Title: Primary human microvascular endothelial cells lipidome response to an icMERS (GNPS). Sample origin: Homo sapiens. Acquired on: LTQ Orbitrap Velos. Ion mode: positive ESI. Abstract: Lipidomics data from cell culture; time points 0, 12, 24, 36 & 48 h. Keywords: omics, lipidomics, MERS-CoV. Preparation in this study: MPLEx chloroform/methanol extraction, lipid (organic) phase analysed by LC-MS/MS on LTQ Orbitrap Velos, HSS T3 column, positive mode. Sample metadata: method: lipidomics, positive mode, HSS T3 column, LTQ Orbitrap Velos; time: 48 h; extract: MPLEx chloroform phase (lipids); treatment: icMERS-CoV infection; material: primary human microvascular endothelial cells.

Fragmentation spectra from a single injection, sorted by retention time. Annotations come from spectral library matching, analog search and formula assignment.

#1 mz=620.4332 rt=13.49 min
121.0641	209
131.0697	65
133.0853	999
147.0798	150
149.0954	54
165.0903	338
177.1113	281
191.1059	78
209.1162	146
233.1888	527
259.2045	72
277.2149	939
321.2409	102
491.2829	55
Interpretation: Likely formula C32H58O10 ([M+NH4]+, ion C32H62NO10+).
Assigned peaks: 491.2829 = C24H43O10+; 321.2409 = C20H33O3+; 277.2149 = C18H29O2+; 259.2045 = C18H27O+; 233.1888 = C16H25O+; 209.1162 = C12H17O3+; 191.1059 = C12H15O2+; 177.1113 = C8H17O4+; 165.0903 = C10H13O2+; 149.0954 = C10H13O+; 147.0798 = C10H11O+; 133.0853 = C6H13O3+; 131.0697 = C6H11O3+; 121.0641 = C8H9O+
Structure candidates for C32H58O10 [M+NH4]+, most likely first: Igepal CA, CC(C)(C)CC(C)(C)c1ccc(OCCOCCOCCOCCOCCOCCOCCOCCOCCO)cc1 (0.44); CCCCCCCCc1ccc(OCCOCCOCCOCCOCCOCCOCCOCCOCCO)cc1 (0.14); not listed (0.42)

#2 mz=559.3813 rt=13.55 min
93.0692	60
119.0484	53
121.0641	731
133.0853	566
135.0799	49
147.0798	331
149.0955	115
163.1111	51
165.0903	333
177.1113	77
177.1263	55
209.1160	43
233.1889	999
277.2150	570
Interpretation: Composition C30H55O9+; not identified further.
Assigned peaks: 277.2150 = C18H29O2+; 233.1889 = C16H25O+; 209.1160 = C12H17O3+; 177.1263 = C12H17O+; 177.1113 = C8H17O4+; 165.0903 = C10H13O2+; 163.1111 = C11H15O+; 149.0955 = C10H13O+; 147.0798 = C10H11O+; 135.0799 = C9H11O+; 133.0853 = C6H13O3+; 121.0641 = C8H9O+; 119.0484 = C8H7O+; 93.0692 = C7H9+

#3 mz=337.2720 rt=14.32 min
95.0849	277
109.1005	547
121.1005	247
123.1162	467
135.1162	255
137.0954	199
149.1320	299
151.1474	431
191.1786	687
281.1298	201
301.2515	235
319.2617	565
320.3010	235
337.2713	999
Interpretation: Composition C21H37O3+; not identified further.
Assigned peaks: 337.2713 = precursor; 319.2617 = C21H35O2+ loss of H2O; 301.2515 = C21H33O+ loss of 2 H2O; 191.1786 = C14H23+; 151.1474 = C11H19+; 149.1320 = C11H17+; 137.0954 = C9H13O+; 135.1162 = C10H15+; 123.1162 = C9H15+; 121.1005 = C9H13+; 109.1005 = C8H13+; 95.0849 = C7H11+

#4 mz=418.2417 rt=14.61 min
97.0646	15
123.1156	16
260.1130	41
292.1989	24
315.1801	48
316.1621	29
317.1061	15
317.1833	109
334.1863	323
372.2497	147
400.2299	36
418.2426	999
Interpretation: Likely formula C21H31N5O4 ([M+H]+, ion C21H32N5O4+).
Assigned peaks: 418.2426 = precursor; 334.1863 = C16H24N5O3+ loss of C5H8O; 315.1801 = C17H23N4O2+; 260.1130 = C12H14N5O2+; 123.1156 = C9H15+; 97.0646 = C6H9O+

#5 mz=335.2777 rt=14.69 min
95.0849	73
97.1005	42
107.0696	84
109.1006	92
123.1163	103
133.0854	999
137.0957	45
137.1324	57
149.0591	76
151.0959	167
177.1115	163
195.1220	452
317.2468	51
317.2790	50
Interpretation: Likely formula C18H38O5 ([M+H]+, ion C18H39O5+).
Assigned peaks: 195.1220 = C8H19O5+; 151.0959 = C6H15O4+; 137.1324 = C10H17+; 137.0957 = C9H13O+; 123.1163 = C9H15+; 109.1006 = C8H13+; 107.0696 = C4H11O3+; 97.1005 = C7H13+; 95.0849 = C7H11+
Structure candidates for C18H38O5 [M+H]+, most likely first: 2-[2-[2-(2-decoxyethoxy)ethoxy]ethoxy]ethanol, CCCCCCCCCCOCCOCCOCCOCCO (0.43); not listed (0.57)

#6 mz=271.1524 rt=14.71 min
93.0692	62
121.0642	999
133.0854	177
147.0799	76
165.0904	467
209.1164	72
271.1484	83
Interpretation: Composition C14H23O5+; not identified further.
Assigned peaks: 209.1164 = C12H17O3+ loss of C2H6O2; 165.0904 = C10H13O2+; 147.0799 = C10H11O+; 133.0854 = C6H13O3+; 121.0642 = C8H9O+; 93.0692 = C7H9+

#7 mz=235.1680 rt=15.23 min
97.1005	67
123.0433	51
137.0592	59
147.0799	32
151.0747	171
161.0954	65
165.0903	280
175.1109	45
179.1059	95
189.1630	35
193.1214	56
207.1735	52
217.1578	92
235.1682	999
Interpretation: Likely formula C15H22O2 ([M+H]+, ion C15H23O2+).
Assigned peaks: 235.1682 = precursor; 217.1578 = C15H21O+ loss of H2O; 207.1735 = C14H23O+ loss of CO; 193.1214 = C12H17O2+ loss of C3H6; 189.1630 = C14H21+ loss of CH2O2; 179.1059 = C11H15O2+ loss of C4H8; 175.1109 = C12H15O+ loss of C3H8O; 165.0903 = C10H13O2+ loss of C5H10; 161.0954 = C11H13O+ loss of C4H10O; 151.0747 = C9H11O2+ loss of C6H12; 147.0799 = C10H11O+ loss of C5H12O; 137.0592 = C8H9O2+ loss of C7H14; 123.0433 = C7H7O2+; 97.1005 = C7H13+

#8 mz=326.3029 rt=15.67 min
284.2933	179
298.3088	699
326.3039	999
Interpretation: Composition C20H40NO2+; not identified further.
Assigned peaks: 326.3039 = precursor; 298.3088 = C19H40NO+ loss of CO; 284.2933 = C18H38NO+ loss of C2H2O

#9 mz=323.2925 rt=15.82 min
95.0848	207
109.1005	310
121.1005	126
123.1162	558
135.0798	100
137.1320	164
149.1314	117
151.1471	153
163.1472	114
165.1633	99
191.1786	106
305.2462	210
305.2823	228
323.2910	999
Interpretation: Composition C21H39O2+; not identified further.
Assigned peaks: 323.2910 = precursor; 305.2823 = C21H37O+ loss of H2O; 191.1786 = C14H23+; 165.1633 = C12H21+; 163.1472 = C12H19+; 151.1471 = C11H19+; 149.1314 = C11H17+; 137.1320 = C10H17+; 135.0798 = C9H11O+; 123.1162 = C9H15+; 121.1005 = C9H13+; 109.1005 = C8H13+; 95.0848 = C7H11+

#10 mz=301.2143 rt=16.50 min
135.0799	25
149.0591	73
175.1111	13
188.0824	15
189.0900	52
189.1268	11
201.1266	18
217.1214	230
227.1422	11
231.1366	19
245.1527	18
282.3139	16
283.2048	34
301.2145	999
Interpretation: Composition C20H29O2+; not identified further.
Assigned peaks: 301.2145 = precursor; 283.2048 = C20H27O+ loss of H2O; 245.1527 = C16H21O2+ loss of C4H8; 231.1366 = C15H19O2+ loss of C5H10; 227.1422 = C16H19O+ loss of C4H10O; 217.1214 = C14H17O2+ loss of C6H12; 201.1266 = C14H17O+; 189.1268 = C13H17O+; 189.0900 = C12H13O2+; 175.1111 = C12H15O+; 149.0591 = C9H9O2+; 135.0799 = C9H11O+

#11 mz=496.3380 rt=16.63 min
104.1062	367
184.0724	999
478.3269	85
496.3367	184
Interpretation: Fragments are those of a lysophosphatidylcholine. Mass fits LPC 16:0, C24H50NO7P, as [M+H]+.
Assigned peaks: 496.3367 = precursor; 478.3269 = C24H49NO6P+ loss of H2O; 184.0724 = C5H15NO4P+; 104.1062 = C5H14NO+

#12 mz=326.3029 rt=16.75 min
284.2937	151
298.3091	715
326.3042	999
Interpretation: Composition C20H40NO2+; not identified further.
Assigned peaks: 326.3042 = precursor; 298.3091 = C19H40NO+ loss of CO; 284.2937 = C18H38NO+ loss of C2H2O

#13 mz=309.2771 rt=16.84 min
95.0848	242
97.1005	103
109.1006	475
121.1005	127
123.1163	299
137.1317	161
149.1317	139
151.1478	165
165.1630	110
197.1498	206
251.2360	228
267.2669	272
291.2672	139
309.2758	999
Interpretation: Composition C20H37O2+; not identified further.
Assigned peaks: 309.2758 = precursor; 291.2672 = C20H35O+ loss of H2O; 267.2669 = C18H35O+ loss of C2H2O; 251.2360 = C17H31O+ loss of C3H6O; 165.1630 = C12H21+; 151.1478 = C11H19+; 149.1317 = C11H17+; 137.1317 = C10H17+; 123.1163 = C9H15+; 121.1005 = C9H13+; 109.1006 = C8H13+; 97.1005 = C7H13+; 95.0848 = C7H11+

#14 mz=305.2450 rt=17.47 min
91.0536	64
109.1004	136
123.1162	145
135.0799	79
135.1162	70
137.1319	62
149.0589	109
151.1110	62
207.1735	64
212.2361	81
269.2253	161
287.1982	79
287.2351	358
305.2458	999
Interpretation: Likely formula C20H32O2 ([M+H]+, ion C20H33O2+).
Assigned peaks: 305.2458 = precursor; 287.2351 = C20H31O+ loss of H2O; 269.2253 = C20H29+ loss of 2 H2O; 207.1735 = C14H23O+ loss of C6H10O; 151.1110 = C10H15O+; 149.0589 = C9H9O2+; 137.1319 = C10H17+; 135.1162 = C10H15+; 135.0799 = C9H11O+; 123.1162 = C9H15+; 109.1004 = C8H13+; 91.0536 = C7H7+

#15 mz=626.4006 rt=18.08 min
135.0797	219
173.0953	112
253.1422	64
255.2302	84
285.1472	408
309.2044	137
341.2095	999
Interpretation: Likely formula C37H52O7 ([M+NH4]+, ion C37H56NO7+).
Assigned peaks: 341.2095 = C22H29O3+; 309.2044 = C18H29O4+; 285.1472 = C18H21O3+; 255.2302 = C16H31O2+; 253.1422 = C14H21O4+; 173.0953 = C12H13O+; 135.0797 = C9H11O+

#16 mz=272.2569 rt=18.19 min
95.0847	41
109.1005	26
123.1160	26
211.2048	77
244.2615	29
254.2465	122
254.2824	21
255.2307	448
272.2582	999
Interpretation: Tentative: Myristoyl Ethanolamide (C16H33NO2, [M+H]+), CCCCCCCCCCCCCC(=O)NCCO, or a close isomer. Branching and double-bond position are not determined by this spectrum.
Assigned peaks: 272.2582 = precursor; 255.2307 = C16H31O2+ loss of NH3; 254.2465 = C16H32NO+ loss of H2O; 211.2048 = C14H27O+ loss of C2H7NO; 123.1160 = C9H15+; 109.1005 = C8H13+; 95.0847 = C7H11+

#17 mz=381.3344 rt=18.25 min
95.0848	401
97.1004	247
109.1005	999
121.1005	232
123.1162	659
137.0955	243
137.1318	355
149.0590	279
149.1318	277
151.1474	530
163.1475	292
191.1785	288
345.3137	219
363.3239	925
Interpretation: Likely formula C24H44O3 ([M+H]+, ion C24H45O3+).
Assigned peaks: 363.3239 = C24H43O2+ loss of H2O; 345.3137 = C24H41O+ loss of 2 H2O; 191.1785 = C14H23+; 163.1475 = C12H19+; 151.1474 = C11H19+; 149.1318 = C11H17+; 137.1318 = C10H17+; 137.0955 = C9H13O+; 123.1162 = C9H15+; 121.1005 = C9H13+; 109.1005 = C8H13+; 97.1004 = C7H13+; 95.0848 = C7H11+

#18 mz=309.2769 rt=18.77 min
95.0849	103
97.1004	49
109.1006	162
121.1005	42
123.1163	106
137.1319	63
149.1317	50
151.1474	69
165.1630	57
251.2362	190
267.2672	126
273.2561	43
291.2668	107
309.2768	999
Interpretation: Composition C20H37O2+; not identified further.
Assigned peaks: 309.2768 = precursor; 291.2668 = C20H35O+ loss of H2O; 273.2561 = C20H33+ loss of 2 H2O; 267.2672 = C18H35O+ loss of C2H2O; 251.2362 = C17H31O+ loss of C3H6O; 165.1630 = C12H21+; 151.1474 = C11H19+; 149.1317 = C11H17+; 137.1319 = C10H17+; 123.1163 = C9H15+; 121.1005 = C9H13+; 109.1006 = C8H13+; 97.1004 = C7H13+; 95.0849 = C7H11+

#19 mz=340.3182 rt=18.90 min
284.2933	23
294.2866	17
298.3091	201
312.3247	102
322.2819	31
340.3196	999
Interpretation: Composition C21H42NO2+; not identified further.
Assigned peaks: 340.3196 = precursor; 312.3247 = C20H42NO+ loss of CO; 298.3091 = C19H40NO+ loss of C2H2O; 284.2933 = C18H38NO+ loss of C3H4O

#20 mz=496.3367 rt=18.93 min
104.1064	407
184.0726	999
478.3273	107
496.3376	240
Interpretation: Lipid: LPC 16:0 (C24H50NO7P, [M+H]+).
Assigned peaks: 496.3376 = precursor; 478.3273 = C24H49NO6P+ loss of H2O; 184.0726 = C5H15NO4P+; 104.1064 = C5H14NO+
